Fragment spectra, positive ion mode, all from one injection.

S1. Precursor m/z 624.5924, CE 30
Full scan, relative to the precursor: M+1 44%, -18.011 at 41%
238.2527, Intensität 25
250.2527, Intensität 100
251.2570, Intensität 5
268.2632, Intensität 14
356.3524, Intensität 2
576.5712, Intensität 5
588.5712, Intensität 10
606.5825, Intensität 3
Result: C39H78NO4+; most likely C39H77NO4 as [M+H]+. No structure assigned. Eluted at 17.2 min.

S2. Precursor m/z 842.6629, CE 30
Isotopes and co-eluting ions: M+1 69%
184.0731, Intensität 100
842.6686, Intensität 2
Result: C48H93NO8P+; most likely C48H92NO8P as [M+H]+. No structure assigned. Class: Glycerophospholipids. Eluted at 17.2 min.

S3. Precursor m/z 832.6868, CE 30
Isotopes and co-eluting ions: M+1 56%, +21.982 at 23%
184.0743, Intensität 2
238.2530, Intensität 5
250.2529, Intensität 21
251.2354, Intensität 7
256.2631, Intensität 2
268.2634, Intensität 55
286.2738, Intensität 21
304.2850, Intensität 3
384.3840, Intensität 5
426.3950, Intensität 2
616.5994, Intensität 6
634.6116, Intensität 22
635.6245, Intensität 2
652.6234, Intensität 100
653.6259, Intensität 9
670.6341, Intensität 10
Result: C47H94NO10+; most likely C47H93NO10 as [M+H]+. No structure assigned. Class: Sphingolipids. Eluted at 16.9 min.

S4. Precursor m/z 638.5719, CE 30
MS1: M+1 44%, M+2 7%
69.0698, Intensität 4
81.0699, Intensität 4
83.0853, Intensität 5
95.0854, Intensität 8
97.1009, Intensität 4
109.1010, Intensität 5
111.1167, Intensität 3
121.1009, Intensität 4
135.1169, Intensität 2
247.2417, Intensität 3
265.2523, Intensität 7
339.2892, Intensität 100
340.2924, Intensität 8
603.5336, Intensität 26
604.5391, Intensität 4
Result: diacylglycerol; DG 18:1_18:1; C39H72O5; [M+NH4]+. Chain lengths come from the fragments; sn-positions and double-bond positions are open. Eluted at 17.0 min.

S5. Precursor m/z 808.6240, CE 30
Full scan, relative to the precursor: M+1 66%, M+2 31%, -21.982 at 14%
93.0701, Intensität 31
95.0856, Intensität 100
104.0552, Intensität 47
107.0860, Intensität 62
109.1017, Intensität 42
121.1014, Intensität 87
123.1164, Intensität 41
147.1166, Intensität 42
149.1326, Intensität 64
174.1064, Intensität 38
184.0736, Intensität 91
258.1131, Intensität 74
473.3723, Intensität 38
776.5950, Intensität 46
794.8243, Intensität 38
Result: Formula only (level 4): ion C47H87NO7P+; adduct uncertain. Eluted at 17.1 min.

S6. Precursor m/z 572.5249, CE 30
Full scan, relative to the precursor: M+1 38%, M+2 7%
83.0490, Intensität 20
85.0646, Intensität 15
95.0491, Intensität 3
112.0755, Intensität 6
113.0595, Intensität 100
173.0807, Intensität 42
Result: Tentative composition C34H70NO5+. Eluted at 17.0 min.

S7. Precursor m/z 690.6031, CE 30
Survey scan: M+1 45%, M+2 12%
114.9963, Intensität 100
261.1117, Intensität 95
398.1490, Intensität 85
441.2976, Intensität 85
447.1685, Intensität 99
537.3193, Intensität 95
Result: No confident match or formula. Eluted at 17.1 min.

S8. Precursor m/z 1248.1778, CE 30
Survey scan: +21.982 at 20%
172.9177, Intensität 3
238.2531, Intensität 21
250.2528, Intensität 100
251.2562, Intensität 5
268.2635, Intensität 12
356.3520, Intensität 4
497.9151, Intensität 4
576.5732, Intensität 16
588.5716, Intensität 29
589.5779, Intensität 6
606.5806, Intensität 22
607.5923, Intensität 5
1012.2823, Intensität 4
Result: Composition C78H155N2O8+; not identified further. Eluted at 17.2 min.

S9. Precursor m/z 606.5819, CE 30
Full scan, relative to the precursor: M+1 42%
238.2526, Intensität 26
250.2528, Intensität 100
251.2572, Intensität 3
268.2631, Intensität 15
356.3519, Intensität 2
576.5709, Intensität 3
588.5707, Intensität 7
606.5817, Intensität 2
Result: Composition C39H76NO3+; not identified further. Class: Sphingolipids. Possibly an in-source product of S8. Eluted at 17.2 min.

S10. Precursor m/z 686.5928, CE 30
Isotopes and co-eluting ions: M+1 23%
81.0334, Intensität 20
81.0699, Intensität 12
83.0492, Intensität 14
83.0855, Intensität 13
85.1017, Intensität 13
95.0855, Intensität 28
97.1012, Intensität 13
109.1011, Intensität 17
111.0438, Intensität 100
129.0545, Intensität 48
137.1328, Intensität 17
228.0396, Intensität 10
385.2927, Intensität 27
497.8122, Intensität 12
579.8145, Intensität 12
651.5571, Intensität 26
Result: C40H80NO7+; most likely C40H76O7 as [M+NH4]+. No structure assigned. Eluted at 17.2 min.
Ranked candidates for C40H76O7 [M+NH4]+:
  CCCCCCCCCCCCCCCCCC(=O)OCC(OC(=O)CCCCCCCCCCCCCCC)C1OCC(O)C1O (in silico) (0.05)
  CCCCCCCCCCCCCCCCCC(=O)OC(COC(=O)CCCCCCCCCCCCCCC)C1OCC(O)C1O (in silico) (0.04)
  CCCCCCCCCCCCCCCCCC(=O)OCC(O)C1OCC(OC(=O)CCCCCCCCCCCCCCC)C1O (0.04)
  none of these (0.87)

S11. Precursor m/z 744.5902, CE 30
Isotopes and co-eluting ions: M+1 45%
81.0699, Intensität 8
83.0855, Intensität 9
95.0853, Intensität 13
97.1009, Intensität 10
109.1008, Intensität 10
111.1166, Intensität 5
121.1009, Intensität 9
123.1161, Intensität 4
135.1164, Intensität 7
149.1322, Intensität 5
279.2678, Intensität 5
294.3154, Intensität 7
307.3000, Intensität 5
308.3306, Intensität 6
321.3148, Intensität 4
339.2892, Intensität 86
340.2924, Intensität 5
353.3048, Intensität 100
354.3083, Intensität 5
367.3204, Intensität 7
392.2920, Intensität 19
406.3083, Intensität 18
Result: C42H83NO7P+; most likely C42H82NO7P as [M+H]+. No structure assigned. Class: Glycerophospholipids. Eluted at 17.1 min.

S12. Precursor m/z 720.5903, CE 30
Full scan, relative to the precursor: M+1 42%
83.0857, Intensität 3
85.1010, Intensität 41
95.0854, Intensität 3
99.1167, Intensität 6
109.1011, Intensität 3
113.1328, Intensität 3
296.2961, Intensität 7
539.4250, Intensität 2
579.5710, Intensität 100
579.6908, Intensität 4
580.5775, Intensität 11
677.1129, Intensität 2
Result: Composition C40H83NO7P+; not identified further. Class: Glycerophospholipids. Eluted at 17.2 min.

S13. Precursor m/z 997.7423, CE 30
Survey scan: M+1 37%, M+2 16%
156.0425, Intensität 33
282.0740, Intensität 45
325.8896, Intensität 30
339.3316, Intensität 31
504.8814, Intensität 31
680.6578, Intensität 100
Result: Unknown. Eluted at 17.1 min.

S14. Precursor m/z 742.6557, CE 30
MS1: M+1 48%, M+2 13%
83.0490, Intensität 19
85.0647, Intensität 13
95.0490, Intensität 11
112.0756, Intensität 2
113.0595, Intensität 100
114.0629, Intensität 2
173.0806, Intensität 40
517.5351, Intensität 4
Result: Level 4: C44H88NO7+. Eluted at 17.2 min.

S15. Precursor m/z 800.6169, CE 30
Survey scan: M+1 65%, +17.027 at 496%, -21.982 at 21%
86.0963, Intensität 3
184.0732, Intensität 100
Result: Composition C45H87NO8P+; not identified further. Class: Glycerophospholipids. Eluted at 17.1 min.

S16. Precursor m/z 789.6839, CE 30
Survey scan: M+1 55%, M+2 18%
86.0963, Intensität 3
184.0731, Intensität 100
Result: C45H94N2O6P+; most likely C45H93N2O6P as [M+H]+. No structure assigned. Eluted at 17.2 min.

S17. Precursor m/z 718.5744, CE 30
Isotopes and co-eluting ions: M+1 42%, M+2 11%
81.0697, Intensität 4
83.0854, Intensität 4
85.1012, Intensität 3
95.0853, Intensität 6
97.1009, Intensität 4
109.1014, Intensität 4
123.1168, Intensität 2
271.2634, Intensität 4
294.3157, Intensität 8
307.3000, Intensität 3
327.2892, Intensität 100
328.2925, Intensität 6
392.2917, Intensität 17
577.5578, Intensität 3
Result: C40H81NO7P+; most likely C40H80NO7P as [M+H]+. No structure assigned. Eluted at 17.0 min.

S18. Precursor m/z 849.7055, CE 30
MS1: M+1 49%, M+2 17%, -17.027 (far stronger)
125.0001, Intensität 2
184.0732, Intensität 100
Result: Composition C47H98N2O8P+; not identified further. Eluted at 16.9 min.

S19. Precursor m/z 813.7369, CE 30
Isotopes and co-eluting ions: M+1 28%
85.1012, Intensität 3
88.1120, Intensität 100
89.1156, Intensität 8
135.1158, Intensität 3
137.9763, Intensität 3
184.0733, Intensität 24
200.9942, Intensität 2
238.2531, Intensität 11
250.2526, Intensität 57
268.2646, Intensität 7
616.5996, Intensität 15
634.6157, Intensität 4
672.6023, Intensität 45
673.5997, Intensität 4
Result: No annotation. Eluted at 17.2 min.

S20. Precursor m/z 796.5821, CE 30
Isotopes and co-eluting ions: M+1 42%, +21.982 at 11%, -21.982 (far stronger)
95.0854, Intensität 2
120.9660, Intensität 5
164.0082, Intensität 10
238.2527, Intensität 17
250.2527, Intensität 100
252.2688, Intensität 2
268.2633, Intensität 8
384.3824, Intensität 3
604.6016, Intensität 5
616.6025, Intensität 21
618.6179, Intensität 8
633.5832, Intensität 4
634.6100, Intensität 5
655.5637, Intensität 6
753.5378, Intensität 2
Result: [M+Na]+ of PE 38:1, C43H84NO8P. This ion alone may not settle the call. Eluted at 17.1 min.

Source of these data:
Species: Caenorhabditis elegans
Instrument: Thermo Orbitrap ID-X Tribrid
Material: whole worms (day 1 adults)
Method: positive mode lipidomics, C18
Medium: NGM plates with OP50, 51 mM NaCl
Genotype: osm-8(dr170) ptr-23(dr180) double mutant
Time: day 1 adult
Sample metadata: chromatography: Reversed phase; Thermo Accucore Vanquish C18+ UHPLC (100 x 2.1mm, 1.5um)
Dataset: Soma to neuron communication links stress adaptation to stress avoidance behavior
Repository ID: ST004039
